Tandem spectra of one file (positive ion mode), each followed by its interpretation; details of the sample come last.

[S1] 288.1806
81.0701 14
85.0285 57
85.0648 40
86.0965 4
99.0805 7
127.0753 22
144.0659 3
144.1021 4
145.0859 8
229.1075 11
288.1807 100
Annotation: Lipid: CAR 7:1;O (C14H25NO5, [M+H]+). Observed at 1.0 min.
Fragment ions: m/z 81.0701 C6H9+; m/z 85.0285 C4H5O2+; m/z 85.0648 C5H9O+; m/z 86.0965 C5H12N+; m/z 99.0805 C6H11O+ (loss of C8H15NO4); m/z 127.0753 C7H11O2+ (loss of C7H15NO3); m/z 144.0659 C6H10NO3+ (loss of C8H16O2); m/z 144.1021 C7H14NO2+ (loss of C7H12O3); m/z 145.0859 C7H13O3+ (loss of C7H13NO2); m/z 229.1075 C11H17O5+ (loss of C3H9N); m/z 288.1807 C14H26NO5+ precursor

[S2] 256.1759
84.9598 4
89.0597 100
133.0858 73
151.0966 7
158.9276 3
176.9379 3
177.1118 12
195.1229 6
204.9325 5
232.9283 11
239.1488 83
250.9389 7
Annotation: [M+NH4]+ of C10H22O6: pentaethylene glycol, OCCOCCOCCOCCOCCO. Likely class: Organooxygen compounds. Confidence 0.90. Observed at 1.0 min.
Fragment ions: m/z 89.0597 C4H9O2+ (piece *CCOCCO); m/z 133.0858 C6H13O3+ (piece *CCOCCOCCO); m/z 151.0966 C6H15O4+ (piece *OCCOCCOCCO); m/z 177.1118 C8H17O4+ (piece *CCOCCOCCOCCO); m/z 195.1229 C8H19O5+ (piece *OCCOCCOCCOCCO); m/z 239.1488 C10H23O6+ (loss of NH3)
Possible structures for C10H22O6 [M+NH4]+ (probability): pentaethylene glycol, OCCOCCOCCOCCOCCO (0.90); other (0.10)

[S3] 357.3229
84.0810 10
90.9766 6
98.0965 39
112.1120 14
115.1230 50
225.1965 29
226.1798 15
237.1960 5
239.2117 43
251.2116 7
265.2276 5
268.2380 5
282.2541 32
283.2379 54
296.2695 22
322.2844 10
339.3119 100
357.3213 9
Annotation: Ion formula probably C19H41N4O2+. Confidence 0.76. Observed at 1.1 min.
Fragment ions: m/z 84.0810 C5H10N+; m/z 98.0965 C6H12N+; m/z 112.1120 C7H14N+; m/z 115.1230 C6H15N2+; m/z 225.1965 C13H25N2O+ (loss of C6H16N2O); m/z 226.1798 C13H24NO2+ (loss of C6H17N3); m/z 239.2117 C14H27N2O+ (loss of C5H14N2O); m/z 265.2276 C16H29N2O+ (loss of C3H12N2O); m/z 268.2380 C15H30N3O+ (loss of C4H11NO); m/z 282.2541 C16H32N3O+ (loss of C3H9NO); m/z 283.2379 C16H31N2O2+ (loss of C3H10N2); m/z 296.2695 C17H34N3O+ (loss of C2H7NO); m/z 322.2844 C19H36N3O+ (loss of H2O + NH3); m/z 339.3119 C19H39N4O+ (loss of H2O); m/z 357.3213 C19H41N4O2+ precursor

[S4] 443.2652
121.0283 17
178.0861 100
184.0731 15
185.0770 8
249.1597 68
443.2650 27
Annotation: Ion C24H35N4O4+, likely [M+H]+ of C24H34N4O4; structure open. Likely class: Benzene and substituted derivatives. Confidence 0.99. Observed at 1.1 min.
Fragment ions: m/z 121.0283 C7H5O2+; m/z 178.0861 C10H12NO2+; m/z 249.1597 C14H21N2O2+ (loss of C10H14N2O2); m/z 443.2650 C24H35N4O4+ precursor
Possible structures for C24H34N4O4 [M+H]+ (probability): O=C(NCCCNCCCCNCCCNC(=O)c1ccccc1O)c1ccccc1O (0.23); O=C(NCCCNCCCCNCCCNC(=O)c1ccc(O)cc1)c1ccc(O)cc1 (in silico) (0.09); other (0.68)

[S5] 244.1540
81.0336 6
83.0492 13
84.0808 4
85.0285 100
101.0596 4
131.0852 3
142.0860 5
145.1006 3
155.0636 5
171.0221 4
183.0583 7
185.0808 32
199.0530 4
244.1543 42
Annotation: Level 3: CAR 5:1 | C12H21NO4 | [M+H]+. Double-bond position and branching are not determined. Observed at 1.1 min.
Fragment ions: m/z 81.0336 C5H5O+ (loss of C7H17NO3); m/z 83.0492 C5H7O+ (loss of C7H15NO3); m/z 85.0285 C4H5O2+ (loss of C8H17NO2); m/z 101.0596 C5H9O2+ (loss of C7H13NO2); m/z 142.0860 C7H12NO2+ (loss of C5H10O2); m/z 185.0808 C9H13O4+ (loss of C3H9N); m/z 244.1543 C12H22NO4+ precursor

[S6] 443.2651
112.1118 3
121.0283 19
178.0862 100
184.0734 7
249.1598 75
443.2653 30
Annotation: Ion C24H35N4O4+, likely [M+H]+ of C24H34N4O4; structure open. Likely class: Benzene and substituted derivatives. Confidence 1.00. Observed at 1.3 min.
Fragment ions: m/z 121.0283 C7H5O2+; m/z 178.0862 C10H12NO2+; m/z 249.1598 C14H21N2O2+ (loss of C10H14N2O2); m/z 443.2653 C24H35N4O4+ precursor
Possible structures for C24H34N4O4 [M+H]+ (probability): O=C(NCCCNCCCCNCCCNC(=O)c1ccccc1O)c1ccccc1O (0.23); O=C(NCCCNCCCCNCCCNC(=O)c1ccc(O)cc1)c1ccc(O)cc1 (in silico) (0.09); other (0.68)

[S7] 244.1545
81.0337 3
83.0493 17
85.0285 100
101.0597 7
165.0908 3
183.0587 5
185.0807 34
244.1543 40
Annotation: C12H22NO4, seen as [M]+: CAR 5:1. Belongs to acylcarnitine. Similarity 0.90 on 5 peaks. Observed at 1.3 min.
Fragment ions: m/z 83.0493 C5H7O+ (loss of C7H15NO3); m/z 85.0285 C4H5O2+ (loss of C8H17NO2); m/z 101.0597 C5H9O2+ (loss of C7H13NO2); m/z 185.0807 C9H13O4+ (loss of C3H9N); m/z 244.1543 C12H22NO4+ precursor

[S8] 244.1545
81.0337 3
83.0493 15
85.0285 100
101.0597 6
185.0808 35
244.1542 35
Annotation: [M]+ of CAR 5:1, C12H22NO4; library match, given at the level the spectrum supports. Belongs to acylcarnitine. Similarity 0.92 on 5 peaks. Observed at 1.4 min.
Fragment ions: m/z 83.0493 C5H7O+ (loss of C7H15NO3); m/z 85.0285 C4H5O2+ (loss of C8H17NO2); m/z 101.0597 C5H9O2+ (loss of C7H13NO2); m/z 185.0808 C9H13O4+ (loss of C3H9N); m/z 244.1542 C12H22NO4+ precursor

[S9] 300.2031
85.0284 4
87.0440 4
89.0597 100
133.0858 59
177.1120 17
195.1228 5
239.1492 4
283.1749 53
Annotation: [M+NH4]+ of C12H26O7: Hexaethylene glycol, OCCOCCOCCOCCOCCOCCO. Likely class: Organooxygen compounds. Confidence 0.94. Observed at 1.6 min.
Fragment ions: m/z 85.0284 C4H5O2+; m/z 89.0597 C4H9O2+ (piece *CCOCCO); m/z 133.0858 C6H13O3+ (piece *CCOCCOCCO); m/z 195.1228 C8H19O5+ (piece *OCCOCCOCCOCCO); m/z 283.1749 C12H27O7+ (loss of NH3)
Possible structures for C12H26O7 [M+NH4]+ (probability): Hexaethylene glycol, OCCOCCOCCOCCOCCOCCO (0.94); other (0.06)

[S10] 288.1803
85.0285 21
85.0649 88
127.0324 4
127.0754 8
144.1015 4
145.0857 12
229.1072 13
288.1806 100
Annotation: Ion formula C14H26NO5+; adduct and structure open. Confidence 1.00. Observed at 1.6 min.
Fragment ions: m/z 85.0285 C4H5O2+; m/z 85.0649 C5H9O+; m/z 127.0754 C7H11O2+ (loss of C7H15NO3); m/z 144.1015 C7H14NO2+ (loss of C7H12O3); m/z 145.0857 C7H13O3+ (loss of C7H13NO2); m/z 229.1072 C11H17O5+ (loss of C3H9N); m/z 288.1806 C14H26NO5+ precursor

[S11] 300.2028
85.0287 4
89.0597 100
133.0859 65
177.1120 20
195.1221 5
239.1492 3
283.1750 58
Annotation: [M+NH4]+ of C12H26O7: Hexaethylene glycol, OCCOCCOCCOCCOCCOCCO. Likely class: Organooxygen compounds. Confidence 0.94. Observed at 1.7 min.
Fragment ions: m/z 89.0597 C4H9O2+ (piece *CCOCCO); m/z 133.0859 C6H13O3+ (piece *CCOCCOCCO); m/z 195.1221 C8H19O5+ (piece *OCCOCCOCCOCCO); m/z 283.1750 C12H27O7+ (loss of NH3)
Possible structures for C12H26O7 [M+NH4]+ (probability): Hexaethylene glycol, OCCOCCOCCOCCOCCOCCO (0.94); other (0.06)

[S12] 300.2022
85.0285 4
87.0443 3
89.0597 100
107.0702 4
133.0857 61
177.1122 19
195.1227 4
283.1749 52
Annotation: [M+NH4]+ of C12H26O7: Hexaethylene glycol, OCCOCCOCCOCCOCCOCCO. Likely class: Organooxygen compounds. Confidence 0.94. Observed at 1.7 min.
Fragment ions: m/z 85.0285 C4H5O2+; m/z 89.0597 C4H9O2+ (piece *CCOCCO); m/z 133.0857 C6H13O3+ (piece *CCOCCOCCO); m/z 283.1749 C12H27O7+ (loss of NH3)
Possible structures for C12H26O7 [M+NH4]+ (probability): Hexaethylene glycol, OCCOCCOCCOCCOCCOCCO (0.94); other (0.06)

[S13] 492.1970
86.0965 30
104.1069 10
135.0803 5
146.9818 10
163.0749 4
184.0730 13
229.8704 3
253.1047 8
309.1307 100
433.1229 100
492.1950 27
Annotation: Ion C19H36NNaO10P+, likely [M+Na]+ of C19H36NO10P; structure open. Likely class: Glycerophospholipids. Confidence 0.93. Observed at 1.9 min.
Fragment ions: m/z 86.0965 C5H12N+; m/z 104.1069 C5H14NO+; m/z 135.0803 C9H11O+; m/z 146.9818 C2H5NaO4P+; m/z 253.1047 C11H18NaO5+; m/z 309.1307 C14H22NaO6+ (loss of C5H14NO4P); m/z 433.1229 C16H27NaO10P+ (loss of C3H9N); m/z 492.1950 C19H36NNaO10P+ precursor

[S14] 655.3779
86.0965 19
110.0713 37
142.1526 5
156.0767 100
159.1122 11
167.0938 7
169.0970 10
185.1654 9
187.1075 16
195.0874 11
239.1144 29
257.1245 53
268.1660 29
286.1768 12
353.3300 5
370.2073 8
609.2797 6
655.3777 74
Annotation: No annotation. Observed at 1.9 min.

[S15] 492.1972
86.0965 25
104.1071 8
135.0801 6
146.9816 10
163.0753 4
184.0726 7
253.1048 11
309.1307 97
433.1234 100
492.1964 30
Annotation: Ion C19H36NNaO10P+, likely [M+Na]+ of C19H36NO10P; structure open. Likely class: Glycerophospholipids. Confidence 0.93. Observed at 2.0 min.
Fragment ions: m/z 86.0965 C5H12N+; m/z 104.1071 C5H14NO+; m/z 135.0801 C9H11O+; m/z 146.9816 C2H5NaO4P+; m/z 163.0753 C10H11O2+; m/z 253.1048 C11H18NaO5+; m/z 309.1307 C14H22NaO6+ (loss of C5H14NO4P); m/z 433.1234 C16H27NaO10P+ (loss of C3H9N); m/z 492.1964 C19H36NNaO10P+ precursor

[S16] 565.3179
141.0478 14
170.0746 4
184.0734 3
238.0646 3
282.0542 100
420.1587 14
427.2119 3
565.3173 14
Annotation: Unassigned. Observed at 2.0 min.

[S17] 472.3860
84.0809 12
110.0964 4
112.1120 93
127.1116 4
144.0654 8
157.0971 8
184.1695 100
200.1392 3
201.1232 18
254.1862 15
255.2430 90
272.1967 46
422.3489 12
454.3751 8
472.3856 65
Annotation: Ion C24H50N5O4+, likely [M+H]+ of C24H49N5O4; structure open. Confidence 0.96. Observed at 2.5 min.
Fragment ions: m/z 84.0809 C5H10N+; m/z 112.1120 C7H14N+; m/z 144.0654 C6H10NO3+; m/z 157.0971 C7H13N2O2+; m/z 184.1695 C11H22NO+; m/z 201.1232 C9H17N2O3+; m/z 254.1862 C13H24N3O2+; m/z 255.2430 C15H31N2O+; m/z 272.1967 C13H26N3O3+; m/z 422.3489 C23H44N5O2+ (loss of CH6O2); m/z 454.3751 C24H48N5O3+ (loss of H2O); m/z 472.3856 C24H50N5O4+ precursor

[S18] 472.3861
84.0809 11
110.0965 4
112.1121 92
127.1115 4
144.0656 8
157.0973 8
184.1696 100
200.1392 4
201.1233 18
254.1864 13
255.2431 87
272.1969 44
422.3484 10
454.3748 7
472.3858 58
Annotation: Ion C24H50N5O4+, likely [M+H]+ of C24H49N5O4; structure open. Confidence 0.96. Observed at 2.6 min.
Fragment ions: m/z 84.0809 C5H10N+; m/z 112.1121 C7H14N+; m/z 144.0656 C6H10NO3+; m/z 157.0973 C7H13N2O2+; m/z 184.1696 C11H22NO+; m/z 201.1233 C9H17N2O3+; m/z 254.1864 C13H24N3O2+; m/z 255.2431 C15H31N2O+; m/z 272.1969 C13H26N3O3+; m/z 422.3484 C23H44N5O2+ (loss of CH6O2); m/z 454.3748 C24H48N5O3+ (loss of H2O); m/z 472.3858 C24H50N5O4+ precursor

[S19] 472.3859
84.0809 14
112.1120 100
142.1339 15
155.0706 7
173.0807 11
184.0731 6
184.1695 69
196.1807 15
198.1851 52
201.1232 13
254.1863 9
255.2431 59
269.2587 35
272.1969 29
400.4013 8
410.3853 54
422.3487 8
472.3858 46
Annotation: Ion C24H50N5O4+, likely [M+H]+ of C24H49N5O4; structure open. Confidence 0.91. Observed at 2.8 min.
Fragment ions: m/z 84.0809 C5H10N+; m/z 112.1120 C7H14N+; m/z 142.1339 C7H16N3+; m/z 155.0706 C8H11O3+; m/z 173.0807 C8H13O4+; m/z 184.1695 C11H22NO+; m/z 196.1807 C11H22N3+; m/z 198.1851 C12H24NO+; m/z 201.1232 C9H17N2O3+; m/z 254.1863 C13H24N3O2+; m/z 255.2431 C15H31N2O+; m/z 269.2587 C16H33N2O+; m/z 272.1969 C13H26N3O3+; m/z 400.4013 C22H50N5O+ (loss of C2O3); m/z 410.3853 C23H48N5O+ (loss of CH2O3); m/z 422.3487 C23H44N5O2+ (loss of CH6O2); m/z 472.3858 C24H50N5O4+ precursor

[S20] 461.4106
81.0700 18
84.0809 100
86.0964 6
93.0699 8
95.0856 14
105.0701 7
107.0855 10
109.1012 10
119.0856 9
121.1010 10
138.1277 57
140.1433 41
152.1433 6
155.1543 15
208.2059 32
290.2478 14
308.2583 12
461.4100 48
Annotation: Ion C29H53N2O2+, likely [M+H]+ of C29H52N2O2; structure open. Confidence 0.87. Observed at 3.6 min.
Fragment ions: m/z 81.0700 C6H9+; m/z 84.0809 C5H10N+; m/z 86.0964 C5H12N+; m/z 93.0699 C7H9+; m/z 95.0856 C7H11+; m/z 105.0701 C8H9+; m/z 107.0855 C8H11+; m/z 109.1012 C8H13+; m/z 119.0856 C9H11+; m/z 121.1010 C9H13+; m/z 138.1277 C9H16N+; m/z 140.1433 C9H18N+; m/z 152.1433 C10H18N+; m/z 155.1543 C9H19N2+; m/z 208.2059 C14H26N+; m/z 290.2478 C19H32NO+ (loss of C10H21NO); m/z 308.2583 C19H34NO2+ (loss of C10H19N); m/z 461.4100 C29H53N2O2+ precursor

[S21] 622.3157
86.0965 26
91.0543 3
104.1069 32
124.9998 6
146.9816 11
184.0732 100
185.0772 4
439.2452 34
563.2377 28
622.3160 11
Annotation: Ion formula C30H50NNaO9P+; adduct and structure open. Likely class: Glycerophospholipids. Confidence 0.91. Observed at 3.6 min.
Fragment ions: m/z 86.0965 C5H12N+; m/z 104.1069 C5H14NO+; m/z 146.9816 C2H5NaO4P+; m/z 563.2377 C27H41NaO9P+ (loss of C3H9N); m/z 622.3160 C30H50NNaO9P+ precursor

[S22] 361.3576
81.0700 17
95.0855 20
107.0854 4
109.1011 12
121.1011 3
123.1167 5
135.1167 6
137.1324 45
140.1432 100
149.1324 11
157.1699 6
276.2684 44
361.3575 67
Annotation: Ion C24H45N2+, likely [M+H]+ of C24H44N2; structure open. Confidence 0.98. Observed at 3.7 min.
Fragment ions: m/z 81.0700 C6H9+; m/z 95.0855 C7H11+; m/z 109.1011 C8H13+; m/z 123.1167 C9H15+; m/z 135.1167 C10H15+; m/z 137.1324 C10H17+; m/z 140.1432 C9H18N+; m/z 149.1324 C11H17+; m/z 157.1699 C9H21N2+; m/z 276.2684 C19H34N+ (loss of C5H11N); m/z 361.3575 C24H45N2+ precursor

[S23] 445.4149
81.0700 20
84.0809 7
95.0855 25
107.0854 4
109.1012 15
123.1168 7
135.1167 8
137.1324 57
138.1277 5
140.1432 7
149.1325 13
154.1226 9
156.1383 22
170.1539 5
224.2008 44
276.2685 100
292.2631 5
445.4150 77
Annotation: Ion C29H53N2O+, likely [M+H]+ of C29H52N2O; structure open. Likely class: Prenol lipids. Confidence 0.95. Observed at 3.7 min.
Fragment ions: m/z 81.0700 C6H9+; m/z 84.0809 C5H10N+; m/z 95.0855 C7H11+; m/z 109.1012 C8H13+; m/z 123.1168 C9H15+; m/z 135.1167 C10H15+; m/z 137.1324 C10H17+; m/z 138.1277 C9H16N+; m/z 140.1432 C9H18N+; m/z 149.1325 C11H17+; m/z 154.1226 C9H16NO+; m/z 156.1383 C9H18NO+; m/z 170.1539 C10H20NO+; m/z 224.2008 C14H26NO+; m/z 276.2685 C19H34N+ (loss of C10H19NO); m/z 292.2631 C19H34NO+ (loss of C10H19N); m/z 445.4150 C29H53N2O+ precursor

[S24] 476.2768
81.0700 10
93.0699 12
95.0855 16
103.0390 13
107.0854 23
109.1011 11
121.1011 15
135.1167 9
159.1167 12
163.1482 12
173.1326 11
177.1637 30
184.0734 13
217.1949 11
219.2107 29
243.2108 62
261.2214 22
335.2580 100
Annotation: Ion formula C23H43NO7P+; adduct and structure open. Likely class: Glycerophospholipids. Confidence 0.98. Observed at 3.8 min.
Fragment ions: m/z 81.0700 C6H9+; m/z 93.0699 C7H9+; m/z 95.0855 C7H11+; m/z 103.0390 C4H7O3+; m/z 107.0854 C8H11+; m/z 109.1011 C8H13+; m/z 121.1011 C9H13+; m/z 135.1167 C10H15+; m/z 159.1167 C12H15+; m/z 163.1482 C12H19+; m/z 173.1326 C13H17+; m/z 177.1637 C13H21+; m/z 217.1949 C16H25+; m/z 219.2107 C16H27+; m/z 243.2108 C18H27+; m/z 261.2214 C18H29O+; m/z 335.2580 C21H35O3+ (loss of C2H8NO4P)

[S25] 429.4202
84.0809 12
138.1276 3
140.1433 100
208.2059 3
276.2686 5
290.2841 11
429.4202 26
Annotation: Ion C29H53N2+, likely [M+H]+ of C29H52N2; structure open. Confidence 0.96. Observed at 3.8 min.
Fragment ions: m/z 84.0809 C5H10N+; m/z 140.1433 C9H18N+; m/z 276.2686 C19H34N+ (loss of C10H19N); m/z 290.2841 C20H36N+ (loss of C9H17N); m/z 429.4202 C29H53N2+ precursor
Possible structures for C29H52N2 [M+H]+ (probability): CC(C)=CCNCCCCN(CC=C(C)C)CC1C(C)=CCC2C(C)(C)CCCC12C (0.43); other (0.57)

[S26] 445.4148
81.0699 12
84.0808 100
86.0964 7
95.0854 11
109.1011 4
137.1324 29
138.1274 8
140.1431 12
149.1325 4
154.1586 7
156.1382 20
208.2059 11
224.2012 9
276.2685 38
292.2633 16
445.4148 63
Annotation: Ion C29H53N2O+, likely [M+H]+ of C29H52N2O; structure open. Confidence 0.92. Observed at 3.9 min.
Fragment ions: m/z 81.0699 C6H9+; m/z 84.0808 C5H10N+; m/z 86.0964 C5H12N+; m/z 95.0854 C7H11+; m/z 109.1011 C8H13+; m/z 137.1324 C10H17+; m/z 138.1274 C9H16N+; m/z 140.1431 C9H18N+; m/z 154.1586 C10H20N+; m/z 156.1382 C9H18NO+; m/z 208.2059 C14H26N+; m/z 224.2012 C14H26NO+; m/z 276.2685 C19H34N+ (loss of C10H19NO); m/z 292.2633 C19H34NO+ (loss of C10H19N); m/z 445.4148 C29H53N2O+ precursor

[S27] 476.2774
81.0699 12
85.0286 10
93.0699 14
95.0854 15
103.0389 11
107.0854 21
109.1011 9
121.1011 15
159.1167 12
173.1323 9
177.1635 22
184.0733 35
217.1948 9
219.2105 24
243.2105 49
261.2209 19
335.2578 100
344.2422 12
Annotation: Formula only (level 4): ion C23H43NO7P+; adduct uncertain. Observed at 4.0 min.
Fragment ions: m/z 81.0699 C6H9+; m/z 85.0286 C4H5O2+; m/z 93.0699 C7H9+; m/z 95.0854 C7H11+; m/z 103.0389 C4H7O3+; m/z 107.0854 C8H11+; m/z 109.1011 C8H13+; m/z 121.1011 C9H13+; m/z 159.1167 C12H15+; m/z 173.1323 C13H17+; m/z 177.1635 C13H21+; m/z 217.1948 C16H25+; m/z 219.2105 C16H27+; m/z 243.2105 C18H27+; m/z 261.2209 C18H29O+; m/z 335.2578 C21H35O3+ (loss of C2H8NO4P)

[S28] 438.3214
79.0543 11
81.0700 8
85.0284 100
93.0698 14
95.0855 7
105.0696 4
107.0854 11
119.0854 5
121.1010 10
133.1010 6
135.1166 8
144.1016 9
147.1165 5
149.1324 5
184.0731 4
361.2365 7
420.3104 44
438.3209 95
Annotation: [M+H]+ of CAR 18:3;O, C25H43NO5 (rule-based lipid annotation). Observed at 4.0 min.
Fragment ions: m/z 79.0543 C6H7+; m/z 81.0700 C6H9+; m/z 85.0284 C4H5O2+; m/z 93.0698 C7H9+; m/z 95.0855 C7H11+; m/z 105.0696 C8H9+; m/z 107.0854 C8H11+; m/z 119.0854 C9H11+; m/z 121.1010 C9H13+; m/z 133.1010 C10H13+; m/z 135.1166 C10H15+; m/z 144.1016 C7H14NO2+; m/z 147.1165 C11H15+; m/z 149.1324 C11H17+; m/z 361.2365 C22H33O4+ (loss of C3H11NO); m/z 420.3104 C25H42NO4+ (loss of H2O); m/z 438.3209 C25H44NO5+ precursor

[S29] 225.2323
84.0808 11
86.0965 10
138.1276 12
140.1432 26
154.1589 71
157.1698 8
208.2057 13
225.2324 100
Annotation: Ion C14H29N2+, likely [M+H]+ of C14H28N2; structure open. Confidence 0.96. Observed at 4.0 min.
Fragment ions: m/z 84.0808 C5H10N+ (loss of C9H19N); m/z 86.0965 C5H12N+ (loss of C9H17N); m/z 138.1276 C9H16N+ (loss of C5H13N); m/z 140.1432 C9H18N+ (loss of C5H11N); m/z 154.1589 C10H20N+ (loss of C4H9N); m/z 157.1698 C9H21N2+ (loss of C5H8); m/z 208.2057 C14H26N+ (loss of NH3); m/z 225.2324 C14H29N2+ precursor

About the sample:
Species: Tunicata
Acquired on: 6545 Q-TOF LC/MS
Preparation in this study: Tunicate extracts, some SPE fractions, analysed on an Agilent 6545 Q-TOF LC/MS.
Material: tunicate
Method: Agilent 6545 Q-TOF LC/MS
Dataset: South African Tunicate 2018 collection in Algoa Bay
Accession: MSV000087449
